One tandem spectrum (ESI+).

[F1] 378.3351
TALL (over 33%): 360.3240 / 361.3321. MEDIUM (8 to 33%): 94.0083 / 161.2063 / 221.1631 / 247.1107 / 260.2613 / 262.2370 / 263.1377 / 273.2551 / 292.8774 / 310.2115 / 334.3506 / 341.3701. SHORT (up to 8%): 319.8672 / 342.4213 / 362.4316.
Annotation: Ion formula C22H45NNaO2+; adduct and structure open. Another ion of the same compound would help confirm this. Confidence 0.91. Retention time: 803 s.
Fragment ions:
- 360.3240 C22H43NNaO+ (loss of H2O)

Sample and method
Sample origin: Homo sapiens
Mass spectrometer: LTQ Orbitrap Velos
Preparation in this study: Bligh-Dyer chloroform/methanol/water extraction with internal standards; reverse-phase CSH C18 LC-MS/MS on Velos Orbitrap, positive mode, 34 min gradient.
This injection: strain: HEK293T; material: cells; time: 48 h
Data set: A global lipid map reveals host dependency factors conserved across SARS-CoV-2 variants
Keywords: SARS-CoV-2, coronavirus, COVID-19, lipidomics, triacylglycerol, lipid droplets
